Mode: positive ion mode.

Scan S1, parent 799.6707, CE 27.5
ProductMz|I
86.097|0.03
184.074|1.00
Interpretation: [M+H]+ of SM 41:2;O2, C46H91N2O6P. tR 13.8 min.
Annotated peaks: 184.074 C5H15NO4P+

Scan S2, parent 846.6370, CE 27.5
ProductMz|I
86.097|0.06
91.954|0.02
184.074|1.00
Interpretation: [M+H]+ of PC O-42:7, C50H88NO7P (rule-based lipid annotation). tR 13.8 min.
Annotated peaks: 86.097 C5H12N+; 184.074 C5H15NO4P+

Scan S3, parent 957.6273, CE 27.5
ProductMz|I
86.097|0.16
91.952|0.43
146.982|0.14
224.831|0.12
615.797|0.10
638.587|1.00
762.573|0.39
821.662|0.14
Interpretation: No annotation. tR 13.8 min.

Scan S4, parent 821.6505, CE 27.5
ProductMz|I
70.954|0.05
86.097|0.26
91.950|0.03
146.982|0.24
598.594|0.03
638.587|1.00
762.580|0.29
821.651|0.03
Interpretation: [M+Na]+ of SM 41:2;O2, C46H91N2O6P. tR 13.8 min.
Annotated peaks: 86.097 C5H12N+; 146.982 C2H5NaO4P+; 762.580 C43H82NNaO6P+; 821.651 C46H91N2NaO6P+ (precursor)

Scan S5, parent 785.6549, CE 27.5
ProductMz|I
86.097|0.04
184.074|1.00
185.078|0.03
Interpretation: Fragments are those of a sphingomyelin. Mass fits SM 40:2;O2, C45H89N2O6P, as [M+H]+. tR 13.8 min.
Annotated peaks: 184.074 C5H15NO4P+

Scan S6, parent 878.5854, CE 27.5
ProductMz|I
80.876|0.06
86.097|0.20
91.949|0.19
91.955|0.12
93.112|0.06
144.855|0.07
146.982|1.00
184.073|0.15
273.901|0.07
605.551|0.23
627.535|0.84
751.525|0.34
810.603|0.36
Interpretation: Unknown. tR 13.8 min.

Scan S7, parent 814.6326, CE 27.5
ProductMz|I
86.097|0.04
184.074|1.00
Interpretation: C46H89NO8P+; most likely C46H88NO8P as [M+H]+. No structure assigned. tR 13.9 min.
Annotated peaks: 184.074 C5H15NO4P+

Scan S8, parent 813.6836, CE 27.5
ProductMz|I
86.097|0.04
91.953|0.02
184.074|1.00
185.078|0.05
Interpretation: sphingomyelin; SM 42:2;O2; C47H93N2O6P; [M+H]+. tR 13.9 min.
Annotated peaks: 184.074 C5H15NO4P+

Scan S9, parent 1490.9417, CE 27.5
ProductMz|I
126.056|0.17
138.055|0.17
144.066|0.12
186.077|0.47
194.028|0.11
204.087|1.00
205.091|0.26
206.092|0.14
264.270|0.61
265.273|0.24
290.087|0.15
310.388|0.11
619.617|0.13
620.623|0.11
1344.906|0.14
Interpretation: No annotation. tR 13.9 min.

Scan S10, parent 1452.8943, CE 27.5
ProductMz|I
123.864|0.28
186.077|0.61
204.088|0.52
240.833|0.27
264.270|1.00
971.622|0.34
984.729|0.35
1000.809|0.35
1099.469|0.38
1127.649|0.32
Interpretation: Not annotated. tR 13.9 min.

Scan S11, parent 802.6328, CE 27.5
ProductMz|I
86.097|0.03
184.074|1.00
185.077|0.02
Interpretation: Lipid: PC 37:1 (C45H88NO8P, [M+H]+). tR 13.9 min.
Annotated peaks: 184.074 C5H15NO4P+

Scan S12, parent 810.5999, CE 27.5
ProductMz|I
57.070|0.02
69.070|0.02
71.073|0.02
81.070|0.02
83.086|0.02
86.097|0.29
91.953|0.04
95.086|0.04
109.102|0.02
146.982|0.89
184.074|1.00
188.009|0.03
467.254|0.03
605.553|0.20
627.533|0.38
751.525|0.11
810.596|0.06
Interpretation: Ion formula C44H86NNaO8P+; adduct and structure open. Likely class: Glycerophospholipids. tR 13.9 min.
Annotated peaks: 86.097 C5H12N+; 146.982 C2H5NaO4P+; 751.525 C41H77NaO8P+; 810.596 C44H86NNaO8P+ (precursor)

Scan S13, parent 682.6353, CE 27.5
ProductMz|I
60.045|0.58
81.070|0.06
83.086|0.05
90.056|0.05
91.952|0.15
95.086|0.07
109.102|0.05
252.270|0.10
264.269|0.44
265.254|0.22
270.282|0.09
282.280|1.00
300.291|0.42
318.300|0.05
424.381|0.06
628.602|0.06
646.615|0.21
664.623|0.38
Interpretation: C42H84NO5+; most likely C42H83NO5 as [M+H]+. No structure assigned. Likely class: Sphingolipids. tR 13.9 min.
Annotated peaks: 60.045 C2H6NO+; 81.070 C6H9+; 83.086 C6H11+; 90.056 C3H8NO2+; 95.086 C7H11+; 109.102 C8H13+; 252.270 C17H34N+; 264.269 C18H34N+; 265.254 C18H33O+; 270.282 C17H36NO+; 282.280 C18H36NO+; 300.291 C18H38NO2+; 318.300 C18H40NO3+; 424.381 C26H50NO3+; 628.602 C42H78NO2+; 646.615 C42H80NO3+; 664.623 C42H82NO4+

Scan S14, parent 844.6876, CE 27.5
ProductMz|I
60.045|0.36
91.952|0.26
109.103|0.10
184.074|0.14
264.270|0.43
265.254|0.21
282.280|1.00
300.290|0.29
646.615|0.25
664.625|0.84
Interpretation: C48H94NO10+; most likely C48H93NO10 as [M+H]+. No structure assigned. Likely class: Sphingolipids. tR 13.9 min.
Annotated peaks: 60.045 C2H6NO+; 109.103 C8H13+; 264.270 C18H34N+; 265.254 C18H33O+; 282.280 C18H36NO+; 300.290 C18H38NO2+; 646.615 C42H80NO3+; 664.625 C42H82NO4+

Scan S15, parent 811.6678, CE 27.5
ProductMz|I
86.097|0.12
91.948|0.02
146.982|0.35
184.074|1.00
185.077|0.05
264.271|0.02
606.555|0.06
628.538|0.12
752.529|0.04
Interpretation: [M+H]+ of SM 42:3;O2, C47H91N2O6P. tR 13.9 min.
Annotated peaks: 86.097 C5H12N+; 184.074 C5H15NO4P+; 606.555 C35H77NO4P+

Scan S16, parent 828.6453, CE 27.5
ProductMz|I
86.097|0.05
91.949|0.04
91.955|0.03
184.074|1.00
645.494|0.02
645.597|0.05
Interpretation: Ion formula C47H91NO8P+; adduct and structure open. tR 13.9 min.
Annotated peaks: 86.097 C5H12N+; 184.074 C5H15NO4P+

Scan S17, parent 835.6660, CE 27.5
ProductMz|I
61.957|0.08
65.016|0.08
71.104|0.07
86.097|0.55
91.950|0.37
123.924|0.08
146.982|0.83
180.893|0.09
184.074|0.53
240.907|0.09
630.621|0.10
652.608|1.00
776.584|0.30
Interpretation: C47H93N2NaO6P+; most likely C47H93N2O6P as [M+Na]+. No structure assigned. tR 13.9 min.
Annotated peaks: 86.097 C5H12N+; 146.982 C2H5NaO4P+; 652.608 C44H78NO2+

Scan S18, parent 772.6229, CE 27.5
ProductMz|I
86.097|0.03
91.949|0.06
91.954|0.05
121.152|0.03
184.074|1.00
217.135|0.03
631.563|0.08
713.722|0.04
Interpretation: [M+H]+ of PC O-36:2, C44H86NO7P (rule-based lipid annotation). tR 13.9 min.
Annotated peaks: 184.074 C5H15NO4P+

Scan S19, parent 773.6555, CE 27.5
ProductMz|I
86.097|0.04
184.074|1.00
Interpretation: [M+H]+ of SM 39:1;O2, C44H89N2O6P. tR 14.0 min.
Annotated peaks: 184.074 C5H15NO4P+

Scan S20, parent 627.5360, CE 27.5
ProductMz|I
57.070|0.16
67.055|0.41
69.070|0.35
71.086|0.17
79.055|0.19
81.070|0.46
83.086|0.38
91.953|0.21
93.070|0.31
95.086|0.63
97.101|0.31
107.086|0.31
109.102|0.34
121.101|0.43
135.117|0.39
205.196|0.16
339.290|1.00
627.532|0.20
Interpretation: C41H71O4+; most likely C41H72O5 as [M+H-H2O]+. No structure assigned. tR 14.0 min.
Annotated peaks: 57.070 C4H9+; 67.055 C5H7+; 69.070 C5H9+; 71.086 C5H11+; 79.055 C6H7+; 81.070 C6H9+; 83.086 C6H11+; 93.070 C7H9+; 95.086 C7H11+; 97.101 C7H13+; 107.086 C8H11+; 109.102 C8H13+; 121.101 C9H13+; 135.117 C10H15+; 205.196 C15H25+; 339.290 C21H39O3+; 627.532 C41H71O4+ (precursor)

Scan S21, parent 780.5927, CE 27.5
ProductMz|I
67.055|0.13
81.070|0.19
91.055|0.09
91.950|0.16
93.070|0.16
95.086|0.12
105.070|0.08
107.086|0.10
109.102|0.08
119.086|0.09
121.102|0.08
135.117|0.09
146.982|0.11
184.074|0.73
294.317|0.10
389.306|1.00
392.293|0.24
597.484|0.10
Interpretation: Ion formula C45H83NO7P+; adduct and structure open. Likely class: Glycerophospholipids. tR 14.1 min.
Annotated peaks: 67.055 C5H7+; 81.070 C6H9+; 91.055 C7H7+; 93.070 C7H9+; 95.086 C7H11+; 105.070 C8H9+; 107.086 C8H11+; 109.102 C8H13+; 119.086 C9H11+; 121.102 C9H13+; 135.117 C10H15+; 184.074 C5H15NO4P+; 294.317 C20H40N+; 389.306 C25H41O3+; 597.484 C32H70O7P+

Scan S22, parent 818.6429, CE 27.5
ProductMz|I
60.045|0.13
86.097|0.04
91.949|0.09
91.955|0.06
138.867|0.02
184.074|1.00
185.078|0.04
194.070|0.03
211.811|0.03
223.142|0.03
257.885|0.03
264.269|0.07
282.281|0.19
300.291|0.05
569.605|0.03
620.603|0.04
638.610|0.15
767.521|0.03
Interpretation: Ion formula C47H90NNaO6P+; adduct and structure open. Another ion of the same compound would help confirm this. tR 14.1 min.
Annotated peaks: 60.045 C2H6NO+; 86.097 C5H12N+; 282.281 C18H36NO+; 300.291 C18H38NO2+; 620.603 C40H78NO3+

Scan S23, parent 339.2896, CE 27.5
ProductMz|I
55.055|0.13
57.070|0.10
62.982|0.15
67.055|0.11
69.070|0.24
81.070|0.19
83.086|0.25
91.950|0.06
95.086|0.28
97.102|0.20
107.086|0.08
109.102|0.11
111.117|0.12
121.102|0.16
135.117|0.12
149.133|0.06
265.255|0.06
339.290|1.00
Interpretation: Ion formula C21H39O3+; adduct and structure open. Likely class: Glycerolipids. May be an in-source fragment. Possibly an in-source product of S20. tR 14.1 min.
Annotated peaks: 55.055 C4H7+; 57.070 C4H9+; 67.055 C5H7+; 69.070 C5H9+; 81.070 C6H9+; 83.086 C6H11+; 95.086 C7H11+; 97.102 C7H13+; 107.086 C8H11+; 109.102 C8H13+; 111.117 C8H15+; 121.102 C9H13+; 135.117 C10H15+; 149.133 C11H17+; 265.255 C18H33O+; 339.290 C21H39O3+ (precursor)

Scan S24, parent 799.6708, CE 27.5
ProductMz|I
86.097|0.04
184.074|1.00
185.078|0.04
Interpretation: [M+H]+ of SM 41:2;O2, C46H91N2O6P. tR 14.1 min.
Annotated peaks: 86.097 C5H12N+; 184.074 C5H15NO4P+

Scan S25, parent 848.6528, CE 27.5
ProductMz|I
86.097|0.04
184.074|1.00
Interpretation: [M+H]+ of PC O-42:6, C50H90NO7P (rule-based lipid annotation). Sum composition; the individual chains are not resolved. tR 14.1 min.
Annotated peaks: 86.097 C5H12N+; 184.074 C5H15NO4P+

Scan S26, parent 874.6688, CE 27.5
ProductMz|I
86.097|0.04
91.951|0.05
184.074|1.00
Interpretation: Level 3: PC O-44:7 | C52H92NO7P | [M+H]+. tR 14.2 min.
Annotated peaks: 184.074 C5H15NO4P+

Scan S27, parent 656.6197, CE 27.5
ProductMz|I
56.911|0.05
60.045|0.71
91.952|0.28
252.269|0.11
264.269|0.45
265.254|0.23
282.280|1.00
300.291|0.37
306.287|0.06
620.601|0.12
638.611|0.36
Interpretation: C40H82NO5+; most likely C40H81NO5 as [M+H]+. No structure assigned. Likely class: Sphingolipids. tR 14.2 min.
Annotated peaks: 60.045 C2H6NO+; 252.269 C17H34N+; 264.269 C18H34N+; 265.254 C18H33O+; 282.280 C18H36NO+; 300.291 C18H38NO2+; 620.601 C40H78NO3+; 638.611 C40H80NO4+

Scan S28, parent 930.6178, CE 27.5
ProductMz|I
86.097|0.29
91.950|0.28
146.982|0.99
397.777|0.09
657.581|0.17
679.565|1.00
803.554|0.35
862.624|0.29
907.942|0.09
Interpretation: No annotation. tR 14.2 min.

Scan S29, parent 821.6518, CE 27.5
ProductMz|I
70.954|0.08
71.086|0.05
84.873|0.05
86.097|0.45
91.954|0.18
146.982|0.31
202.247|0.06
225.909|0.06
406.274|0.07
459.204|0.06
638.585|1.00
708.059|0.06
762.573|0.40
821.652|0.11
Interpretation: [M+Na]+ of SM 41:2;O2, C46H91N2O6P. tR 14.2 min.
Annotated peaks: 71.086 C5H11+; 86.097 C5H12N+; 146.982 C2H5NaO4P+; 762.573 C43H82NNaO6P+; 821.652 C46H91N2NaO6P+ (precursor)

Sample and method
Organism or sample type: Mus musculus
Acquired on: Thermo Q Exactive Orbitrap
Study design: Mice on different diets (control, high-fat diet, linoleic acid-enriched diet) were treated with dimethyl fumarate or vehicle in an EAE model of multiple sclerosis. Plasma lipidomics tests how diet changes the response to dimethyl fumarate.
Treatment: dimethyl fumarate
Material: blood plasma
Medium: linoleic acid-enriched diet
Sample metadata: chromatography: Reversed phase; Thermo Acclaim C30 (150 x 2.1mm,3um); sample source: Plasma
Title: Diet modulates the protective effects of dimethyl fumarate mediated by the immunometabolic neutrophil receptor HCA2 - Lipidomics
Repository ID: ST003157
